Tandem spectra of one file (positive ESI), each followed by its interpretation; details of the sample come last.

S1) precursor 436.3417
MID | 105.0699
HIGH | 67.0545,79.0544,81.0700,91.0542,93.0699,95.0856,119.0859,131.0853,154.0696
Composition C26H46NO4+; not identified further. Confidence 0.99. It comes off at 243 s.
Peak formulas, by exact mass: 67.0545: C5H7+; 79.0544: C6H7+; 81.0700: C6H9+; 91.0542: C7H7+; 93.0699: C7H9+; 95.0856: C7H11+; 105.0699: C8H9+; 119.0859: C9H11+; 131.0853: C10H11+

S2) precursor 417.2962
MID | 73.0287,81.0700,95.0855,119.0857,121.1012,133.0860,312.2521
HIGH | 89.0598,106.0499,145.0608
C21H41N2O6+; most likely C21H40N2O6 as [M+H]+. No structure assigned. Confidence 0.96. It comes off at 248 s.
Peak formulas, by exact mass: 73.0287: C3H5O2+; 81.0700: C6H9+; 95.0855: C7H11+; 106.0499: C3H8NO3+; 119.0857: C9H11+; 121.1012: C9H13+; 145.0608: C5H9N2O3+; 312.2521: C18H34NO3+

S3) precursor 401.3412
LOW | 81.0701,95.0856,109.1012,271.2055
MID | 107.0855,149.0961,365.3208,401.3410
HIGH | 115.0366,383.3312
Composition C27H45O2+; not identified further. Class: Steroids and steroid derivatives. Confidence 1.00. It comes off at 250 s.
Structure candidates for C27H44O2 [M+H]+, most likely first: CC(C)CCCC(C)C1CC(=O)C2C3=C(CCC21C)C1(C)CCC(O)CC1CC3: 24%; cholesta-5,7-dien-3beta,25-diol, CC(CCCC(C)(C)O)C1CCC2C3=CC=C4CC(O)CCC4(C)C3CCC21C: 9%; CC(C)CC=CC(C)C1CCC2=C3C(O)CC4CC(O)CCC4(C)C3CCC21C: 5%; cholesta-6,8(14)-dien-3beta,5alpha-diol, CC(C)CCCC(C)C1CCC2=C3C=CC4(O)CC(O)CCC4(C)C3CCC21C: 4%; not listed: 58%
Peak formulas, by exact mass: 81.0701: C6H9+; 95.0856: C7H11+; 107.0855: C8H11+; 109.1012: C8H13+; 149.0961: C10H13O+; 271.2055: C19H27O+; 365.3208: C27H41+ (loss of 2 H2O); 383.3312: C27H43O+ (loss of H2O); 401.3410: C27H45O2+ precursor

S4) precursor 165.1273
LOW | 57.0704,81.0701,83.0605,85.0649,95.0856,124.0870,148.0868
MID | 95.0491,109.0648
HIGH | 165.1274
Composition C11H17O+; not identified further. Confidence 1.00. It comes off at 250 s.
Peak formulas, by exact mass: 57.0704: C4H9+; 81.0701: C6H9+ (loss of C5H8O); 85.0649: C5H9O+ (loss of C6H8); 95.0491: C6H7O+ (loss of C5H10); 95.0856: C7H11+ (loss of C4H6O); 109.0648: C7H9O+ (loss of C4H8); 165.1274: C11H17O+ precursor

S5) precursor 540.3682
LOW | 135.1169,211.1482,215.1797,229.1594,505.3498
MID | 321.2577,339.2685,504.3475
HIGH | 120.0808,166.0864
C33H49NO5, seen as [M+H]+. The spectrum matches Phe-DCA, C1C(O)CCC2(C)C1CCC1C2CC(O)C2(C)C(C(C)CCC(=O)NC(Cc3ccccc3)C(=O)O)CCC12 (MSI level 2). Alternative with the same formula: Phe-HDCA (CC(CCC(=O)NC(Cc1ccccc1)C(=O)O)C1CCC2C3CC(O)C4CC(O)CCC4(C)C3CCC12C). It comes off at 251 s.
Peak formulas, by exact mass: 120.0808: C8H10N+; 135.1169: C10H15+; 166.0864: C9H12NO2+; 211.1482: C16H19+; 215.1797: C16H23+; 229.1594: C16H21O+; 321.2577: C24H33+; 339.2685: C24H35O+; 504.3475: C33H46NO3+ (loss of 2 H2O)

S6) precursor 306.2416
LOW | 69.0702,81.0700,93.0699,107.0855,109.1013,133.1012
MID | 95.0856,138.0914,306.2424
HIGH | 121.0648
Composition C19H32NO2+; not identified further. Confidence 0.99. It comes off at 251 s.
Peak formulas, by exact mass: 69.0702: C5H9+; 81.0700: C6H9+; 93.0699: C7H9+; 95.0856: C7H11+; 107.0855: C8H11+; 109.1013: C8H13+; 121.0648: C8H9O+; 133.1012: C10H13+; 138.0914: C8H12NO+; 306.2424: C19H32NO2+ precursor

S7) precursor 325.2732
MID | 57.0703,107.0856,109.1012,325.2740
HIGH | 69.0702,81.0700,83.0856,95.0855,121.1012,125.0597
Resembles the [M+H]+ spectrum of FA 18:1 (m/z 283.2632); the precursor differs by +C2H2O. Likely C20H36O3, observed as [M+H]+. The scaffold is a hypothesis. It comes off at 254 s.
Peak formulas, by exact mass: 57.0703: C4H9+; 69.0702: C5H9+; 81.0700: C6H9+; 83.0856: C6H11+; 95.0855: C7H11+; 107.0856: C8H11+; 109.1012: C8H13+; 121.1012: C9H13+; 325.2740: C20H37O3+ precursor

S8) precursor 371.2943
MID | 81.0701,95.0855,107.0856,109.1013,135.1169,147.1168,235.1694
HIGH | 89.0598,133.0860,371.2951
Composition C25H39O2+; not identified further. Confidence 1.00. It comes off at 255 s.
Peak formulas, by exact mass: 81.0701: C6H9+; 95.0855: C7H11+; 107.0856: C8H11+; 109.1013: C8H13+; 135.1169: C10H15+; 147.1168: C11H15+; 235.1694: C15H23O2+; 371.2951: C25H39O2+ precursor

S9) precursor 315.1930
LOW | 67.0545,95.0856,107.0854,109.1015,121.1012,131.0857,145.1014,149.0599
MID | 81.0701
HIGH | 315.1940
Composition C18H28NaO3+; not identified further. This ion alone may not settle the call. Confidence 0.96. It comes off at 256 s.
Peak formulas, by exact mass: 67.0545: C5H7+; 81.0701: C6H9+; 95.0856: C7H11+; 107.0854: C8H11+; 109.1015: C8H13+; 121.1012: C9H13+; 131.0857: C10H11+; 145.1014: C11H13+; 149.0599: C9H9O2+; 315.1940: C18H28NaO3+ precursor

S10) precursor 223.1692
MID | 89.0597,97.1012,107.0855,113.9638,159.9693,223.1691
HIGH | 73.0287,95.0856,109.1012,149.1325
Composition C14H23O2+; not identified further. Confidence 1.00. It comes off at 256 s.
Peak formulas, by exact mass: 73.0287: C3H5O2+; 95.0856: C7H11+; 97.1012: C7H13+; 107.0855: C8H11+; 109.1012: C8H13+; 149.1325: C11H17+ (loss of C3H6O2); 223.1691: C14H23O2+ precursor

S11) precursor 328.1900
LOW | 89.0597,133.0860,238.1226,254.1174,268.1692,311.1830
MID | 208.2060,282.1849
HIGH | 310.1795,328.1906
Composition C20H26NO3+; not identified further. Confidence 0.99. It comes off at 257 s.
Peak formulas, by exact mass: 238.1226: C16H16NO+ (loss of C4H10O2); 254.1174: C16H16NO2+ (loss of C4H10O); 268.1692: C18H22NO+ (loss of C2H4O2); 282.1849: C19H24NO+ (loss of CH2O2); 310.1795: C20H24NO2+ (loss of H2O); 328.1906: C20H26NO3+ precursor

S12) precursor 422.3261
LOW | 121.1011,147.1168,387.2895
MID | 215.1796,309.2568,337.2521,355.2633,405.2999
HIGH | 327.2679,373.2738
Composition C25H44NO4+; not identified further. Confidence 0.98. It comes off at 257 s.
Peak formulas, by exact mass: 121.1011: C9H13+; 147.1168: C11H15+; 215.1796: C16H23+; 309.2568: C23H33+; 327.2679: C23H35O+ (loss of C2H9NO3); 337.2521: C24H33O+ (loss of CH11NO3); 355.2633: C24H35O2+ (loss of CH9NO2); 373.2738: C24H37O3+ (loss of CH7NO); 387.2895: C25H39O3+ (loss of H2O + NH3); 405.2999: C25H41O4+ (loss of NH3)

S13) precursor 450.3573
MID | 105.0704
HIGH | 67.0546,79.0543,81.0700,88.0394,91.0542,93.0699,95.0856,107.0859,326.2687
Tentative composition C27H48NO4+. Confidence 0.77. It comes off at 258 s.
Peak formulas, by exact mass: 67.0546: C5H7+; 79.0543: C6H7+; 81.0700: C6H9+; 88.0394: C3H6NO2+; 91.0542: C7H7+; 93.0699: C7H9+; 95.0856: C7H11+; 105.0704: C8H9+; 107.0859: C8H11+; 326.2687: C19H36NO3+

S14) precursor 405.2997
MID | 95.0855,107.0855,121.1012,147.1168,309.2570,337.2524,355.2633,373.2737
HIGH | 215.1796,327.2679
Level 3: C25H40O4 | [M+H]+ | methyl (3alpha)-3-hydroxy-12-oxocholan-24-oate or isomer | COC(=O)CCC(C)C1CCC2C3CCC4CC(O)CCC4(C)C3CC(=O)C12C Co-elutes with S12, which gives this ion as a fragment: possibly formed in the source. It comes off at 258 s.
Peak formulas, by exact mass: 95.0855: C7H11+; 107.0855: C8H11+; 121.1012: C9H13+; 147.1168: C11H15+; 215.1796: C16H23+; 309.2570: C23H33+ (loss of C2H8O4); 327.2679: C23H35O+ (loss of C2H6O3); 337.2524: C24H33O+ (loss of CH8O3); 355.2633: C24H35O2+ (loss of CH6O2); 373.2737: C24H37O3+ (loss of CH4O)

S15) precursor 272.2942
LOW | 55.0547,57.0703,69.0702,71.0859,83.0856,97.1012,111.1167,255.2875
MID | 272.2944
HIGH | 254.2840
Composition C17H38NO+; not identified further. Confidence 1.00. It comes off at 258 s.
Peak formulas, by exact mass: 55.0547: C4H7+; 57.0703: C4H9+; 69.0702: C5H9+; 71.0859: C5H11+; 83.0856: C6H11+; 97.1012: C7H13+; 254.2840: C17H36N+ (loss of H2O); 272.2944: C17H38NO+ precursor

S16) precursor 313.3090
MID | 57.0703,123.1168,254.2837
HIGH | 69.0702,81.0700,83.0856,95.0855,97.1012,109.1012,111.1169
C20H41O2+; most likely C20H40O2 as [M+H]+. No structure assigned. Confidence 0.85. It comes off at 259 s.
Structure candidates for C20H40O2 [M+H]+, most likely first: eicosanoate, CCCCCCCCCCCCCCCCCCCC(=O)O: 11%; [3-methyl-3-(4,8,12-trimethyltridecyl)oxiran-2-yl]methanol, CC(C)CCCC(C)CCCC(C)CCCC1(C)OC1CO: 6%; 3,7,11,15-tetramethylhexadec-2-ene-1,2-diol, CC(CCCC(C)CCCC(C)CCCC(C)C)=C(O)CO: 4%; 1-hydroxyicosan-3-one, CCCCCCCCCCCCCCCCCC(=O)CCO: 3%; not listed: 76%
Peak formulas, by exact mass: 57.0703: C4H9+; 69.0702: C5H9+; 81.0700: C6H9+; 83.0856: C6H11+; 95.0855: C7H11+; 97.1012: C7H13+; 109.1012: C8H13+; 111.1169: C8H15+; 123.1168: C9H15+

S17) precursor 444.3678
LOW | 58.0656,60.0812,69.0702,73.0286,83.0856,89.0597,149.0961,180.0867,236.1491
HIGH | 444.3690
Composition C25H50NO5+; not identified further. Confidence 0.96. It comes off at 260 s.
Peak formulas, by exact mass: 58.0656: C3H8N+; 60.0812: C3H10N+; 69.0702: C5H9+; 73.0286: C3H5O2+; 83.0856: C6H11+; 149.0961: C10H13O+; 180.0867: C6H14NO5+; 236.1491: C10H22NO5+; 444.3690: C25H50NO5+ precursor

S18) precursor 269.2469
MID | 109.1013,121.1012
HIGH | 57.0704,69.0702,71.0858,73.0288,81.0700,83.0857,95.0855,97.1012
Level 3: related to the [M+H-H2O]+ ion of 16-hydroxypalmitic acid, O=C(O)CCCCCCCCCCCCCCCO, with +CH2 (+14.0157 Da). Ion formula C17H33O2+. Probably one more CH2 (methylated form or homolog); the site is not known. The scaffold is a hypothesis. It comes off at 260 s.
Peak formulas, by exact mass: 57.0704: C4H9+; 69.0702: C5H9+; 71.0858: C5H11+; 81.0700: C6H9+; 83.0857: C6H11+; 95.0855: C7H11+; 97.1012: C7H13+; 109.1013: C8H13+; 121.1012: C9H13+

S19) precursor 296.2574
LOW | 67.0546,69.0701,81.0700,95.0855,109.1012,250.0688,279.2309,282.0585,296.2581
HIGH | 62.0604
Lipid: NAE 16:2 (C18H33NO2, [M+H]+). It comes off at 261 s.
Peak formulas, by exact mass: 62.0604: C2H8NO+; 67.0546: C5H7+; 69.0701: C5H9+; 81.0700: C6H9+; 95.0855: C7H11+; 109.1012: C8H13+; 279.2309: C18H31O2+ (loss of NH3); 296.2581: C18H34NO2+ precursor

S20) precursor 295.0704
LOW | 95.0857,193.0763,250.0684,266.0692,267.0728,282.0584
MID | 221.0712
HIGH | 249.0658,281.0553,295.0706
Composition C16H11N2O4+; not identified further. Confidence 0.99. It comes off at 263 s.
Peak formulas, by exact mass: 193.0763: C13H9N2+; 221.0712: C14H9N2O+ (loss of C2H2O3); 249.0658: C15H9N2O2+ (loss of CH2O2); 266.0692: C15H10N2O3+•; 281.0553: C15H9N2O4+ (loss of CH2); 295.0706: C16H11N2O4+ precursor

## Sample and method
Source given for the study: environmental samples
Mass spectrometer: Q Exactive
Preparation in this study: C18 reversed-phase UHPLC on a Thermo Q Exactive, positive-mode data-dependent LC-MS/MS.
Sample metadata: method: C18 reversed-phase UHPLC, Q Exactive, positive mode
Study: EMP 500 Metabolomics
Tags: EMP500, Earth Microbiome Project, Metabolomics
